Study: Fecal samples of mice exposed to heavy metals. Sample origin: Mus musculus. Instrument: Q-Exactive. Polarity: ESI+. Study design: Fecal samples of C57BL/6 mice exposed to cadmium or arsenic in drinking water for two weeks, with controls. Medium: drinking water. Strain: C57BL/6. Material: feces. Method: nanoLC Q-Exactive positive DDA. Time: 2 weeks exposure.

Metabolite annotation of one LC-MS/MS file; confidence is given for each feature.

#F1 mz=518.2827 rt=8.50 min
- Strong, over 30%: 143.1181 [C7H15N2O+] 171.1130 [C8H15N2O2+]
- Medium, 10 to 30%: 72.0816 [C4H10N+] 86.0971 [C5H12N+] 102.0555 [C4H8NO2+] 120.0659 [C4H10NO3+] 183.1132 [C9H15N2O2+] 201.1239 [C9H17N2O3+] 300.1560 [C13H22N3O5+]
- Weak, up to 10%: 70.0660 [C4H8N+] 84.0451 [C4H6NO+] 129.1026 [C6H13N2O+] 157.0975 [C7H13N2O2+] 211.1083 [C10H15N2O3+] 215.1393 [C10H19N2O3+] 219.1344 [C9H19N2O4+] 229.1187 [C10H17N2O4+] 312.1559 [C14H22N3O5+]
Interpretation: Likely formula C22H39N5O9 ([M+H]+, ion C22H40N5O9+). Estimated probability 0.99.

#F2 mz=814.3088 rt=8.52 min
- Strong, over 30%: 126.0553 [C6H8NO2+] 138.0552 [C7H8NO2+] 168.0658 [C8H10NO3+] 186.0766 [C8H12NO4+] 276.1084 [C11H18NO7+]
- Medium, 10 to 30%: 84.0451 [C4H6NO+] 144.0658 [C6H10NO3+]
- Weak, up to 10%: 96.0450 98.0606 108.0450 109.0290 [C6H5O2+] 150.0553 [C8H8NO2+] 204.0873 [C8H14NO5+] 210.0767 [C10H12NO4+] 228.0869
Interpretation: Ion formula C32H52N3O21+; adduct and structure open. Estimated probability 0.94.

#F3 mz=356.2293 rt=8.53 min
- Strong, over 30%: 116.0711 [C5H10NO2+] 356.2288 [C16H30N5O4+ precursor]
- Medium, 10 to 30%: 70.0660 [C4H8N+] 86.0972 [C5H12N+] 142.0979 [C6H12N3O+] 241.1665 [C11H21N4O2+] 259.1771 [C11H23N4O3+ (loss of C5H7NO)]
- Weak, up to 10%: 72.0816 [C4H10N+] 84.0815 [C5H10N+] 100.0763 [C5H10NO+] 110.0718 [C5H8N3+] 130.0868 [C6H12NO2+] 156.0772 [C6H10N3O2+] 196.1451 [C10H18N3O+] 213.1718 [C10H21N4O+] 224.1399 [C11H18N3O2+] 297.1816 [C15H25N2O4+ (loss of CH5N3)] 310.2127
Interpretation: Likely formula C16H29N5O4 ([M+H]+, ion C16H30N5O4+). Estimated probability 0.99.
Possible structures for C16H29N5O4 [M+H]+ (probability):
0.13 CC(C)C(NC(=O)CCCCN=C(N)N)C(=O)N1CCCC1C(=O)O (in silico)
0.87 none of these

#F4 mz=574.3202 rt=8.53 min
- Strong, over 30%: 86.0971 [C5H12N+] 101.0715 [C4H9N2O+] 159.0767 [C6H11N2O3+] 186.0877 [C7H12N3O3+] 200.1398 [C9H18N3O2+] 213.1237 [C10H17N2O3+] 233.1248 [C8H17N4O4+] 344.1570 [C13H22N5O6+]
- Medium, 10 to 30%: 84.0450 [C4H6NO+] 201.1236 [C9H17N2O3+] 216.0981 [C8H14N3O4+] 228.1345 [C10H18N3O3+] 243.1095 310.1765 326.1455 [C12H24NO9+] 398.2039 [C17H28N5O6+] 415.2308 [C17H31N6O6+] 443.2271 [C18H31N6O7+]
Interpretation: Likely formula C24H43N7O9 ([M+H]+, ion C24H44N7O9+). Estimated probability 0.98.

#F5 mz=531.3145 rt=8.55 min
- Strong, over 30%: 70.0659 [C4H8N+] 86.0971 [C5H12N+] 182.1293 [C9H16N3O+] 183.1133 [C9H15N2O2+] 187.1445 [C9H19N2O2+] 200.1399 [C9H18N3O2+]
- Medium, 10 to 30%: 72.0816 [C4H10N+] 74.0608 [C3H8NO+] 84.0451 [C4H6NO+] 101.0715 [C4H9N2O+] 116.0711 [C5H10NO2+] 210.1242 [C10H16N3O2+] 211.1083 [C10H15N2O3+] 215.1395 [C10H19N2O3+] 228.1347 [C10H18N3O3+] 311.1722 312.1554 329.1827 [C14H25N4O5+]
Interpretation: Likely formula C23H42N6O8 ([M+H]+, ion C23H43N6O8+). Likely class: Carboxylic acids and derivatives. Estimated probability 0.97.

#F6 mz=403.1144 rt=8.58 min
- Strong, over 30%: 152.0709 [C8H10NO2+] 161.0475 [C9H7NO2+•] 162.0552 [C9H8NO2+] 181.0500 [C9H9O4+] 189.0425 [C10H7NO3+•] 198.0766 [C9H12NO4+] 207.0530 [C10H9NO4+•]
- Medium, 10 to 30%: 70.0660 [C4H8N+] 72.0816 [C4H10N+] 86.0971 [C5H12N+] 116.0711 [C5H10NO2+] 339.0984 [C18H15N2O5+ (loss of CH2O2 + H2O)]
- Weak, up to 10%: 84.0815 [C5H10N+] 139.0393 [C7H7O3+] 143.1183 188.0348 [C10H6NO3+] 189.1236 215.1032
Interpretation: Level 4: C19H18N2O8 | [M+H]+.

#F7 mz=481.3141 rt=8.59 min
- Strong, over 30%: 110.0718 [C5H8N3+] 136.0760 [C8H10NO+] 209.1402 237.1351 [C11H17N4O2+]
- Medium, 10 to 30%: 70.0660 [C4H8N+] 72.0816 [C4H10N+] 84.0815 [C5H10N+] 86.0971 [C5H12N+] 120.0812 [C8H10N+] 138.0665 [C6H8N3O+] 164.1187 [C9H14N3+] 223.1558 251.1508 [C12H19N4O2+] 332.2089 [C17H26N5O2+]
- Weak, up to 10%: 116.0711 [C5H10NO2+] 185.1654 [C10H21N2O+] 192.1137 [C10H14N3O+] 219.1497 [C13H19N2O+]
Interpretation: Likely formula C23H40N6O5 ([M+H]+, ion C23H41N6O5+). Estimated probability 0.96.

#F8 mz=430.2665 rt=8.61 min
- Strong, over 30%: 86.0971 [C5H12N+] 147.0768 [C5H11N2O3+] 300.0513
- Medium, 10 to 30%: 70.0660 [C4H8N+] 72.0816 [C4H10N+] 84.0815 [C5H10N+] 101.0716 [C4H9N2O+] 114.0667 [C4H8N3O+] 116.0711 [C5H10NO2+] 130.0503 [C5H8NO3+] 143.1183 [C7H15N2O+] 149.0747 171.1133 [C8H15N2O2+] 179.0313 [C4H7N2O6+] 260.1611 [C11H22N3O4+] 412.1046
- Weak, up to 10%: 129.1027 [C6H13N2O+] 136.0761 [C8H10NO+]
Interpretation: Likely formula C19H35N5O6 ([M+H]+, ion C19H36N5O6+). Estimated probability 0.96.

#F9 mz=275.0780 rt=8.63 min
- Strong, over 30%: 275.0782 [C12H11N4O4+ precursor]
- Medium, 10 to 30%: 70.0660 84.0815
- Weak, up to 10%: 72.0816 86.0972 110.0719 116.0711 119.0496 [C8H7O+] 120.0812 130.0868 151.0757 [C9H11O2+] 156.0772 186.0666 [C10H8N3O+ (loss of C2H3NO3)] 240.1960 248.0674 [C11H10N3O4+ (loss of HCN)] 256.1914 257.0668 [C12H9N4O3+ (loss of H2O)] 257.2231
Interpretation: Level 4: C12H10N4O4 | [M+H]+.

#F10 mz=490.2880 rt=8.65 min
- Strong, over 30%: 74.0608 [C3H8NO+] 86.0971 [C5H12N+] 143.1181 [C7H15N2O+] 171.1130 [C8H15N2O2+] 175.1080 [C7H15N2O3+] 185.0924 [C8H13N2O3+] 203.1030 [C8H15N2O4+] 219.1342 [C9H19N2O4+] 284.1610 [C13H22N3O4+]
- Medium, 10 to 30%: 70.0659 [C4H8N+] 72.0816 [C4H10N+] 116.0710 [C5H10NO2+] 130.0866 [C6H12NO2+] 157.0974 [C7H13N2O2+] 245.0777 [C9H13N2O6+] 254.1504 [C12H20N3O3+] 258.1452 [C11H20N3O4+] 273.0732 [C10H13N2O7+]
Interpretation: Likely formula C21H39N5O8 ([M+H]+, ion C21H40N5O8+). Estimated probability 0.99.

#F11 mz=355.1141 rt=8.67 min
- Strong, over 30%: 221.0560 [C10H9N2O4+] 337.1039 [C15H17N2O7+ (loss of H2O)]
- Medium, 10 to 30%: 69.0344 [C4H5O+] 81.0342 [C5H5O+] 99.0447 [C5H7O2+] 136.0621 162.0414 [C5H8NO5+]
- Weak, up to 10%: 70.0660 [C4H8N+] 71.0500 [C4H7O+] 74.0609 [C3H8NO+] 84.0815 [C5H10N+] 86.0971 [C5H12N+] 116.0711 [C5H10NO2+] 117.0551 [C5H9O3+] 132.0660 [C5H10NO3+] 176.0922 194.1029 319.0933 [C15H15N2O6+ (loss of 2 H2O)]
Interpretation: Likely formula C15H18N2O8 ([M+H]+, ion C15H19N2O8+). Estimated probability 0.93.

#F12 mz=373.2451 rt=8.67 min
- Strong, over 30%: 72.0815 [C4H10N+] 129.1026 [C6H13N2O+] 217.1550 [C10H21N2O3+]
- Medium, 10 to 30%: 70.0659 [C4H8N+] 84.0814 [C5H10N+] 86.0971 [C5H12N+] 157.0974 [C7H13N2O2+]
- Weak, up to 10%: 73.0476 84.0451 [C4H6NO+] 91.0582 110.0718 [C5H8N3+] 116.0710 [C5H10NO2+] 120.0811 [C8H10N+] 130.0865 [C6H12NO2+] 156.0770 [C6H10N3O2+] 211.1447 [C11H19N2O2+] 256.1661 [C12H22N3O3+] 287.0075
Interpretation: Likely formula C17H32N4O5 ([M+H]+, ion C17H33N4O5+). Estimated probability 0.96.

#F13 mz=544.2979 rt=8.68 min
- Strong, over 30%: 86.0971 [C5H12N+] 102.0555 [C4H8NO2+] 116.0710 [C5H10NO2+] 126.0553 [C6H8NO2+] 138.0552 [C7H8NO2+] 169.1339 [C9H17N2O+] 171.1131 [C8H15N2O2+] 187.1444 [C9H19N2O2+] 197.1289 [C10H17N2O2+] 199.1081 [C9H15N2O3+] 201.1238 [C9H17N2O3+] 215.1393 [C10H19N2O3+] 229.1185 [C10H17N2O4+] 245.0770 298.1766 [C14H24N3O4+] 316.1143 [C12H18N3O7+] 326.1713 [C15H24N3O5+] 427.2199 [C19H31N4O7+]
Interpretation: Likely formula C24H41N5O9 ([M+H]+, ion C24H42N5O9+). Estimated probability 0.98.

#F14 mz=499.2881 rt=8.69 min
- Strong, over 30%: 70.0660 [C4H8N+] 72.0816 [C4H10N+] 86.0971 [C5H12N+] 116.0711 [C5H10NO2+] 243.1457 [C10H19N4O3+] 257.1613 [C11H21N4O3+] 271.1407 [C11H19N4O4+] 285.1564 [C12H21N4O4+] 356.2300 [C16H30N5O4+]
- Medium, 10 to 30%: 84.0815 [C5H10N+] 110.0718 [C5H8N3+] 143.1182 [C7H15N2O+] 157.0975 [C7H13N2O2+] 172.0720 [C6H10N3O3+] 200.1399 [C9H18N3O2+] 225.1600 [C12H21N2O2+] 226.1191 [C10H16N3O3+] 339.2033 [C16H27N4O4+]
Interpretation: Likely formula C22H38N6O7 ([M+H]+, ion C22H39N6O7+). Estimated probability 0.99.

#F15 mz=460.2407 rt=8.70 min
- Strong, over 30%: 72.0816 [C4H10N+] 86.0971 [C5H12N+] 143.1182 [C7H15N2O+]
- Medium, 10 to 30%: 70.0660 [C4H8N+] 84.0815 [C5H10N+] 116.0711 [C5H10NO2+] 118.0868 [C5H12NO2+] 171.1132 [C8H15N2O2+] 187.1446 [C9H19N2O2+] 201.1239 [C9H17N2O3+] 202.0829 [C7H12N3O4+] 215.1396 [C10H19N2O3+] 230.0776 [C8H12N3O5+] 263.1760 [C15H23N2O2+]
- Weak, up to 10%: 110.0718 [C5H8N3+] 129.1026 [C6H13N2O+] 184.0723 [C7H10N3O3+] 186.1123
Interpretation: Likely formula C19H33N5O8 ([M+H]+, ion C19H34N5O8+). Estimated probability 0.96.

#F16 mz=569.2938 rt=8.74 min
- Strong, over 30%: 187.1081 [C8H15N2O3+] 284.1610 [C13H22N3O4+]
- Medium, 10 to 30%: 70.0659 [C4H8N+] 86.0971 [C5H12N+]
- Weak, up to 10%: 72.0816 84.0451 84.0815 101.0715 [C4H9N2O+] 110.0718 [C5H8N3+] 116.0711 [C5H10NO2+] 126.0554 [C6H8NO2+] 136.0761 [C8H10NO+] 138.1029 [C7H12N3+] 195.1134 [C10H15N2O2+] 213.1235 229.1548 258.1454 285.1645
Interpretation: Ion formula C25H41N6O9+; adduct and structure open. Estimated probability 0.97.

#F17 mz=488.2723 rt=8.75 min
- Strong, over 30%: 70.0660 [C4H8N+] 72.0816 [C4H10N+] 86.0971 [C5H12N+]
- Medium, 10 to 30%: 84.0451 [C4H6NO+] 84.0815 [C5H10N+] 102.0555 [C4H8NO2+] 116.0711 [C5H10NO2+] 129.0663 [C5H9N2O2+] 132.1023 [C6H14NO2+] 143.1183 [C7H15N2O+] 147.0768 [C5H11N2O3+] 171.1132 [C8H15N2O2+] 187.0720 [C7H11N2O4+] 240.0984 [C10H14N3O4+] 258.1091 [C10H16N3O5+]
- Weak, up to 10%: 159.0766 [C6H11N2O3+] 228.1348 [C10H18N3O3+] 243.1344 [C11H19N2O4+]
Interpretation: Likely formula C21H37N5O8 ([M+H]+, ion C21H38N5O8+). Estimated probability 0.92.

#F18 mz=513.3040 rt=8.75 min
- Strong, over 30%: 70.0659 [C4H8N+] 72.0816 [C4H10N+] 86.0971 [C5H12N+] 116.0711 [C5H10NO2+] 169.0975 [C8H13N2O2+] 186.0879 [C7H12N3O3+] 214.1191 [C9H16N3O3+] 257.1613 [C11H21N4O3+] 271.1772 [C12H23N4O3+] 285.1564 [C12H21N4O4+] 299.1721 [C13H23N4O4+]
- Medium, 10 to 30%: 141.1025 [C7H13N2O+] 226.1191 [C10H16N3O3+] 229.1550 [C11H21N2O3+] 254.1504 [C12H20N3O3+] 282.1821 [C14H24N3O3+] 353.2197 [C17H29N4O4+] 370.2458 [C17H32N5O4+]
Interpretation: Likely formula C23H40N6O7 ([M+H]+, ion C23H41N6O7+). Estimated probability 0.98.

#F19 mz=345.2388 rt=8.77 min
- Strong, over 30%: 70.0660 [C4H8N+] 72.0816 [C4H10N+] 84.0815 [C5H10N+] 86.0971 [C5H12N+] 116.0711 [C5H10NO2+] 129.1027 [C6H13N2O+] 130.0867 [C6H12NO2+] 143.1183 [C7H15N2O+] 175.1080 [C7H15N2O3+] 201.1240 [C9H17N2O3+] 345.2394 [C17H33N2O5+ precursor]
- Medium, 10 to 30%: 117.0745 156.0771 157.0974 [C7H13N2O2+] 171.1132 [C8H15N2O2+] 189.1240 [C8H17N2O3+] 202.1274 282.2073 [C16H28NO3+ (loss of CH5NO2)]
Interpretation: Likely formula C17H32N2O5 ([M+H]+, ion C17H33N2O5+). Estimated probability 0.79.
Possible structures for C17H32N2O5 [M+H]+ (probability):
0.07 NCCCCC(NC(=O)CCCCCCCCCC(=O)O)C(=O)O (in silico)
0.03 NC(CCCCNC(=O)CCCCCCCCCC(=O)O)C(=O)O (in silico)
0.90 none of these

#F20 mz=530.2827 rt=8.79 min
- Strong, over 30%: 70.0659 [C4H8N+] 187.1081 [C8H15N2O3+] 215.1392 [C10H19N2O3+]
- Medium, 10 to 30%: 86.0971 [C5H12N+] 102.0555 [C4H8NO2+] 185.0926 [C8H13N2O3+] 213.0875 [C9H13N2O4+] 215.1060 [C12H13N3O+•]
- Weak, up to 10%: 72.0816 [C4H10N+] 74.0608 [C3H8NO+] 84.0451 [C4H6NO+] 116.0711 [C5H10NO2+] 171.1131 [C8H15N2O2+] 199.1082 [C9H15N2O3+] 200.1400 [C9H18N3O2+] 201.1239 [C9H17N2O3+] 228.1346 [C10H18N3O3+] 316.1874 [C14H26N3O5+]
Interpretation: Likely formula C23H39N5O9 ([M+H]+, ion C23H40N5O9+). Estimated probability 0.95.
